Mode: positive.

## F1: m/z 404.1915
strong (>30%): 272.1494 [C14H18N5O+]
medium (5-30%): 173.0686 174.0759 [C7H12NO4+] 273.1541
weak (<5%): 105.0345 108.0457 140.0698 172.0609 183.1092 201.0665 206.0738 217.0406 229.1073 232.0617 287.1230 293.0793 329.0877 401.1521
What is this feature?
Ion C19H26N5O5+, likely [M+H]+ of C19H25N5O5; structure open. Estimated probability 0.98. Retention 3.9 min.
Ranked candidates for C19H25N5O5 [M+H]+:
  CCCCCC(=O)Cc1cnc2c3ncn(C4OC(CO)C(O)C4O)c3ncn12 (in silico) (0.22)
  something else (0.78)

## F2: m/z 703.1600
strong (>30%): 389.0450 407.0554 409.0531 [C13H14FN2O12+]
medium (5-30%): 391.0413 408.0551 410.0544
weak (<5%): 149.0596 215.0228 285.0632 371.0819 385.0909 386.1005 390.0463 392.0477 425.0634
Best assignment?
Level 4: C28H32FN2O18+. Retention 6.5 min.

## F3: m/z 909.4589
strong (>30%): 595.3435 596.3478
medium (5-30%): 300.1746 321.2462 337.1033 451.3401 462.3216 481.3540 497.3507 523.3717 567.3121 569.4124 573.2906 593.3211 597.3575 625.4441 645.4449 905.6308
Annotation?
Not annotated. Retention 9.2 min.

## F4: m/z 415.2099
strong (>30%): 119.0843 [C9H11+]
medium (5-30%): 91.0538 [C7H7+] 105.0694 [C8H9+] 107.0855 [C8H11+] 119.0540 120.0906 135.0762
weak (<5%): 112.0522 134.1041 140.0239 147.0823 209.1314 [C16H17+] 216.9144 221.9986 279.0641 339.1791 [C18H27O6+ loss of C6H4] 340.2083 413.2956
Best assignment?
Ion formula C24H31O6+; adduct and structure open. Estimated probability 0.99. Retention 6.1 min.

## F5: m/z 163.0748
strong (>30%): 105.0335 [C7H5O+ loss of C3H6O]
medium (5-30%): 77.0391 [C6H5+ loss of C4H6O2] 78.0425 106.0368
weak (<5%): 95.0532 134.9379
What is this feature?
Ion formula C10H11O2+; adduct and structure open. Estimated probability 1.00. Retention 4.8 min.
Ranked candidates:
  Allyl benzoate, C=CCOC(=O)c1ccccc1 as [M+H]+ (0.13)
  Benzoylacetone, CC(=O)CC(=O)c1ccccc1 as [M+H]+ (0.11)
  3-hydroxypropyl benzoate, O=C(OCCCO)c1ccccc1 as [M+H-H2O]+ (0.06)
  something else (0.70)

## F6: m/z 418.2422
strong (>30%): 123.0074 141.0178 [C6H5O4+] 159.0285 [C6H7O5+] 169.0123 [C7H5O5+] 187.0227 [C7H7O6+]
medium (5-30%): 113.0228 [C5H5O3+] 142.0207 170.0156 188.0253 197.0087 215.0172 [C8H7O7+]
weak (<5%): 97.0284 124.0120 125.0216 143.0284 151.0008 197.0819 243.0859
Annotation?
Ion C20H36NO8+, likely [M+NH4]+ of C20H32O8; structure open. Class: Carboxylic acids and derivatives. Estimated probability 0.99. Retention 7.3 min.

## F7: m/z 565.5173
strong (>30%): 135.1148 207.1354 247.2430 265.2524 [C18H33O+] 309.2780 [C20H37O2+]
medium (5-30%): 93.0699 [C7H9+] 109.1012 [C8H13+] 121.1007 [C9H13+] 139.1104 [C9H15O+] 149.1324 [C11H17+] 153.1237 163.1467 [C12H19+] 208.1397 248.2425 251.1252 266.2541 267.1540 529.4963 [C36H65O2+ loss of 2 H2O]
Annotation?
Ion formula C36H69O4+; adduct and structure open. Class: Fatty Acyls. Estimated probability 0.97. Retention 9.0 min.

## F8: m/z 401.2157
strong (>30%): 123.0074 141.0178 [C6H5O4+]
medium (5-30%): 95.0133 [C5H3O2+] 113.0238 [C5H5O3+] 124.0098 142.0193 151.0015 159.0283 [C6H7O5+] 169.0130 [C7H5O5+] 187.0238 [C7H7O6+]
weak (<5%): 85.0285 [C4H5O2+] 97.0280 125.0257 143.0293 149.0583 170.0143 197.0099 215.0140
What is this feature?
Ion C20H33O8+, likely [M+H]+ of C20H32O8; structure open. Class: Carboxylic acids and derivatives. Estimated probability 0.91. Retention 7.3 min.

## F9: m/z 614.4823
strong (>30%): 89.0598 [C4H9O2+] 133.0858 [C6H13O3+] 177.1114 [C8H17O4+] 319.2222
medium (5-30%): 87.0444 [C4H7O2+] 113.1325 [C8H17+] 117.0892 134.0907 221.1381 [C10H21O5+] 227.2366 [C15H31O+] 239.1497 320.2239 337.1039 355.2293 379.1555 415.2495 597.4550 [C31H65O10+ loss of NH3] 614.4828 [C31H68NO10+ (precursor)]
Annotation?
Ion C31H68NO10+, likely [M+NH4]+ of C31H64O10; structure open. Class: Organooxygen compounds. Estimated probability 0.97. Retention 7.5 min.
Ranked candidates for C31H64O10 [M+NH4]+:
  CCCCCCCCCCCCCOCCOCCOCCOCCOCCOCCOCCOCCOCCO (0.16)
  CC(C)CCCCCCCCCCOCCOCCOCCOCCOCCOCCOCCOCCOCCO (0.05)
  something else (0.79)

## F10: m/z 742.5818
strong (>30%): 262.2516 [C18H32N+] 309.2771 [C20H37O2+]
medium (5-30%): 245.2262 [C18H29+] 251.2520 263.2574 280.2598 300.2911 301.2923 397.3821 [C29H49+] 532.4958 544.5062 [C36H66NO2+] 545.5079 [C40H65+] 546.5133 562.5188 [C36H68NO3+] 563.5154 [C40H67O+] 724.5651 739.5580 739.6188
Best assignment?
Ion C42H80NO9+, likely [M+H]+ of C42H79NO9; structure open. Class: Sphingolipids. Estimated probability 0.94. Retention 10.8 min.

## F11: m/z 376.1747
strong (>30%): 105.0339 [C7H5O+ benzoyl] 149.0592 [C9H9O2+ from *CCOC(=O)c1ccccc1]
medium (5-30%): 150.0623
weak (<5%): 106.0357 151.0641
What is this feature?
Best structure, with high confidence: Triethylene glycol dibenzoate, O=C(OCCOCCOCCOC(=O)c1ccccc1)c1ccccc1 (C20H22O6, [M+NH4]+). Class: Benzene and substituted derivatives. Estimated probability 0.97. Retention 6.4 min.
Ranked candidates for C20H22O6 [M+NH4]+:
  Triethylene glycol dibenzoate, O=C(OCCOCCOCCOC(=O)c1ccccc1)c1ccccc1 (0.97)
  something else (0.03)

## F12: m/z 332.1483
strong (>30%): 105.0330 [C7H5O+] 149.0592 [C9H9O2+]
medium (5-30%): 106.0356 150.0627
weak (<5%): 105.0019 141.0606 149.0894 197.0105 197.8722 306.2172
Which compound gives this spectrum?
Ion formula C18H22NO5+; adduct and structure open. Another ion of the same compound would help confirm this. Estimated probability 0.96. Retention 1.2 min.

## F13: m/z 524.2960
strong (>30%): 339.2874 [C21H39O3+]
medium (5-30%): 121.0993 135.1155 [C10H15+] 265.2587 340.2935 352.2803
weak (<5%): 93.0718 100.1159 109.1018 [C8H13+] 117.0914 [C6H13O2+] 123.1154 149.1344 163.1549 224.1490 [C9H22NO5+] 227.1102 291.2352 353.2238 386.9912
Which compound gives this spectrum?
Ion formula C24H47NO9P+; adduct and structure open. Class: Glycerophospholipids. Estimated probability 0.99. Retention 6.7 min.

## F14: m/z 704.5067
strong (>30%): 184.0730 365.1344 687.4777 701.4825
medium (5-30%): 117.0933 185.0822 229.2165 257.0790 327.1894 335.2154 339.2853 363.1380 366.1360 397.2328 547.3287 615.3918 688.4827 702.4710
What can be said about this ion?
No annotation. Retention 8.9 min.

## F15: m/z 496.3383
strong (>30%): 184.0741
medium (5-30%): 98.9807 104.1064 [C5H14NO+] 119.0484 [C8H7O+] 125.0003 [C2H6O4P+] 189.1274 [C13H17O+] 198.0599 225.1109 [C12H17O4+] 235.0893 258.1103 [C8H21NO6P+] 261.1153 269.2074 305.1132 313.2679 314.2738 327.1515 391.0201 496.3324 [C24H51NO7P+ (precursor)]
Identity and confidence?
Fragments are those of a lysophosphatidylcholine. Mass fits LPC 16:0, C24H50NO7P, as [M+H]+. Branching and the place of the chain on the backbone are not determined. Retention 6.8 min.

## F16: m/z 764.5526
strong (>30%): 184.0726 [C5H15NO4P+] 584.4879
medium (5-30%): 154.0864 [C8H12NO2+] 190.1053 337.1063 365.1346 412.4150 [C26H54NO2+] 438.2843 471.3413 [C23H52O7P+] 566.4788 585.4921 586.4939 602.4973 745.5289 761.4615 762.5132 762.5545 764.5426
What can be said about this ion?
[M+H]+ of PC O-36:6, C44H78NO7P (rule-based lipid annotation). Retention 9.4 min.

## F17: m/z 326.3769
strong (>30%): 186.2206 [C12H28N+] 326.3766 [C22H48N+ (precursor)]
medium (5-30%): 184.2058 [C12H26N+] 187.2239
weak (<5%): 185.2086
What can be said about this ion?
[M]+ of C22H48N: Didecyl-dimethylammonium, CCCCCCCCCC[N+](C)(C)CCCCCCCCCC, or an isomer much like it. Class: Organonitrogen compounds. Estimated probability 0.96. Retention 7.7 min.
Ranked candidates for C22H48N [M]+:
  Didecyl-dimethylammonium, CCCCCCCCCC[N+](C)(C)CCCCCCCCCC (0.96)
  something else (0.04)

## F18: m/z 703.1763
strong (>30%): 297.0235 315.0333 371.0950 427.1561 613.3552 701.4553
medium (5-30%): 117.0904 [C6H13O2+] 175.1314 [C9H19O3+] 233.1711 [C13H23F2O+] 313.0196 316.0378 353.0847 [C16H17O9+] 369.0807 425.1436 481.2032 483.2198 614.3553 621.4139
Annotation?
Precursor ion composition C29H33F2N2O16+; no structure assigned. Retention 9.7 min.

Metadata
Organism or sample type: Homo sapiens
Mass spectrometer: maXis
Study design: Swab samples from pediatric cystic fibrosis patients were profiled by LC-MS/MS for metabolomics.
Clinical group: pediatric cystic fibrosis
Method: maXis LC-MS/MS
Data set: Pediatric CF samples
MassIVE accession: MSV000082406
